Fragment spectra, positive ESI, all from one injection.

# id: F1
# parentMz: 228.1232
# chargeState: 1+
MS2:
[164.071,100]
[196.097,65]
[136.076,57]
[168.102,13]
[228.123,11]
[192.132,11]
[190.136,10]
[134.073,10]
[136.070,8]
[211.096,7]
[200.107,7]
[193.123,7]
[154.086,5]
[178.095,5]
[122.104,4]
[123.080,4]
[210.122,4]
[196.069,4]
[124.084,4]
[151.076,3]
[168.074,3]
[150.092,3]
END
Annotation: Ion formula C11H18NO4+; adduct and structure open. Estimated probability 0.98. Elutes at 12.2 min.
Peak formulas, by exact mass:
- 123.080 C8H11O+
- 136.076 C8H10NO+
- 154.086 C8H12NO2+
- 164.071 C9H10NO2+
- 168.102 C9H14NO2+
- 196.097 C10H14NO3+
- 211.096 C11H15O4+
- 228.123 C11H18NO4+ precursor

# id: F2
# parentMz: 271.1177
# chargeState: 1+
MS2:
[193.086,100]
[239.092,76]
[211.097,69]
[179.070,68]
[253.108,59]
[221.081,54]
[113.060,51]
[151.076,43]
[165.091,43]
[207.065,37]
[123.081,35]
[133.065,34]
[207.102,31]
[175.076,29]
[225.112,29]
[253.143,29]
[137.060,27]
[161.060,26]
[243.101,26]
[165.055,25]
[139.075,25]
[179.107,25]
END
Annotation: Ion formula C13H19O6+; adduct and structure open. Estimated probability 1.00. Elutes at 12.2 min.
Peak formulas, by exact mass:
- 113.060 C6H9O2+
- 123.081 C8H11O+
- 133.065 C9H9O+
- 137.060 C8H9O2+
- 139.075 C8H11O2+
- 151.076 C9H11O2+
- 161.060 C10H9O2+
- 165.055 C9H9O3+
- 165.091 C10H13O2+
- 175.076 C11H11O2+
- 179.070 C10H11O3+
- 179.107 C11H15O2+
- 193.086 C11H13O3+
- 207.065 C11H11O4+
- 207.102 C12H15O3+
- 211.097 C11H15O4+
- 221.081 C12H13O4+
- 225.112 C12H17O4+
- 239.092 C12H15O5+

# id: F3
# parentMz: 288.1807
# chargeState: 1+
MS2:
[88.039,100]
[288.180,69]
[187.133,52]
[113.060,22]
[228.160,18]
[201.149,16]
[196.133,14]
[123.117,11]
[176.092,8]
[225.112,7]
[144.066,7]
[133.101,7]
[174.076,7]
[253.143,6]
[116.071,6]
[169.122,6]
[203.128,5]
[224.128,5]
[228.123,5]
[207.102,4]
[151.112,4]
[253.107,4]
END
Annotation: Ion formula C14H26NO5+; adduct and structure open. Likely class: Carboxylic acids and derivatives. Estimated probability 1.00. Elutes at 12.2 min.
Peak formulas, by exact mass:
- 88.039 C3H6NO2+
- 113.060 C6H9O2+
- 116.071 C5H10NO2+
- 123.117 C9H15+
- 133.101 C10H13+
- 144.066 C6H10NO3+
- 151.112 C10H15O+
- 169.122 C10H17O2+
- 174.076 C7H12NO4+
- 176.092 C7H14NO4+
- 187.133 C10H19O3+
- 196.133 C11H18NO2+
- 201.149 C11H21O3+
- 203.128 C10H19O4+
- 207.102 C12H15O3+
- 224.128 C12H18NO3+
- 225.112 C12H17O4+
- 228.123 C11H18NO4+
- 228.160 C12H22NO3+
- 253.143 C14H21O4+
- 288.180 C14H26NO5+ precursor

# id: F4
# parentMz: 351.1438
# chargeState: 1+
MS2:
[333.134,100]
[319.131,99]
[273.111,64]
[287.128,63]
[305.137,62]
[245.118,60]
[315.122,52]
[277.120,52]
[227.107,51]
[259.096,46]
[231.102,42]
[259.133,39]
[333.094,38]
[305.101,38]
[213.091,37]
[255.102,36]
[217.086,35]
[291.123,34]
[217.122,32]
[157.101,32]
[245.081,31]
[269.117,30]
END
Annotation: Likely formula C18H22O7 ([M+H]+, ion C18H23O7+). Estimated probability 0.95. Elutes at 12.2 min.
Peak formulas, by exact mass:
- 157.101 C12H13+
- 213.091 C14H13O2+
- 217.086 C13H13O3+
- 217.122 C14H17O2+
- 227.107 C15H15O2+
- 231.102 C14H15O3+
- 245.081 C14H13O4+
- 245.118 C15H17O3+
- 255.102 C16H15O3+
- 259.096 C15H15O4+
- 259.133 C16H19O3+
- 269.117 C17H17O3+
- 287.128 C17H19O4+
- 291.123 C16H19O5+
- 305.101 C16H17O6+
- 315.122 C18H19O5+
- 333.134 C18H21O6+

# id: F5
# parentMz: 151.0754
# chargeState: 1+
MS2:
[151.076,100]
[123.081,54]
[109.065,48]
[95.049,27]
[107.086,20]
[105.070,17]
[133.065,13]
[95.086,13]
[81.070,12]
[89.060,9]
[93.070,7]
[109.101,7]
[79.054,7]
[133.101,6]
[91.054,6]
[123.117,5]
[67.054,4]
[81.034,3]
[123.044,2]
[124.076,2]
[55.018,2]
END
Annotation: Ion formula C9H11O2+; adduct and structure open. Estimated probability 1.00. Elutes at 12.1 min.
Peak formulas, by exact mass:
- 67.054 C5H7+
- 79.054 C6H7+
- 81.034 C5H5O+
- 81.070 C6H9+
- 91.054 C7H7+
- 93.070 C7H9+
- 95.049 C6H7O+
- 95.086 C7H11+
- 105.070 C8H9+
- 107.086 C8H11+
- 109.065 C7H9O+
- 123.081 C8H11O+
- 133.065 C9H9O+
- 151.076 C9H11O2+ precursor

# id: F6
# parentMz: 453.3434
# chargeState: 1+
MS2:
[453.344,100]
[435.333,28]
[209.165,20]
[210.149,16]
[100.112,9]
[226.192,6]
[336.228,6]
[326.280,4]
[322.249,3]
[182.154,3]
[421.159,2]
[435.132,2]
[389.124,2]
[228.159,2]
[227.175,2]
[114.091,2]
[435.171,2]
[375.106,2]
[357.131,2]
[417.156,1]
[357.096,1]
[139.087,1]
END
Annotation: Ion formula C24H45N4O4+; adduct and structure open. Likely class: Lactams. Estimated probability 1.00. Elutes at 12.2 min.
Peak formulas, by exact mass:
- 100.112 C6H14N+
- 114.091 C6H12NO+
- 139.087 C7H11N2O+
- 182.154 C11H20NO+
- 209.165 C12H21N2O+
- 210.149 C12H20NO2+
- 226.192 C12H24N3O+
- 227.175 C12H23N2O2+
- 228.159 C12H22NO3+
- 322.249 C18H32N3O2+
- 326.280 C18H36N3O2+
- 336.228 C18H30N3O3+
- 435.333 C24H43N4O3+
- 453.344 C24H45N4O4+ precursor

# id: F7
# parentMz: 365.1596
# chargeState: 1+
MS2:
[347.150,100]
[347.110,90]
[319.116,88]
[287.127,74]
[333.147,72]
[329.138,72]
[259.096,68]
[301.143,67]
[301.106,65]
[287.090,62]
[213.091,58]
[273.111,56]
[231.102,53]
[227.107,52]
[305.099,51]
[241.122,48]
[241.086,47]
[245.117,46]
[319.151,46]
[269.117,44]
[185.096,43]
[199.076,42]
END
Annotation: Likely formula C19H24O7 ([M+H]+, ion C19H25O7+). Estimated probability 0.92. Elutes at 12.2 min.
Peak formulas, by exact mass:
- 185.096 C13H13O+
- 199.076 C13H11O2+
- 213.091 C14H13O2+
- 227.107 C15H15O2+
- 231.102 C14H15O3+
- 241.122 C16H17O2+
- 245.117 C15H17O3+
- 259.096 C15H15O4+
- 269.117 C17H17O3+
- 301.143 C18H21O4+
- 347.150 C19H23O6+

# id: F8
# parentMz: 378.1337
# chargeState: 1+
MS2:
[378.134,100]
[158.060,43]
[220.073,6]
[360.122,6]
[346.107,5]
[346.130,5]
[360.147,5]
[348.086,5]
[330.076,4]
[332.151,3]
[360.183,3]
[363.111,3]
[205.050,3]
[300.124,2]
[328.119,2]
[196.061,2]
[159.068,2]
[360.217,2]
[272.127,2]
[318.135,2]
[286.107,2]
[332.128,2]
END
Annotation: Ion formula C22H20NO5+; adduct and structure open. Estimated probability 0.94. Elutes at 12.2 min.
Peak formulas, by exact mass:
- 158.060 C10H8NO+
- 196.061 C9H10NO4+
- 205.050 C11H9O4+
- 220.073 C12H12O4+•
- 328.119 C18H18NO5+
- 330.076 C20H12NO4+
- 346.107 C21H16NO4+
- 348.086 C20H14NO5+
- 378.134 C22H20NO5+ precursor

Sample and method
Source given for the study: environmental samples
Extract: PPL solid-phase extraction
Material: algae extract 45% in marine DOM
Method: laboratory 24
Data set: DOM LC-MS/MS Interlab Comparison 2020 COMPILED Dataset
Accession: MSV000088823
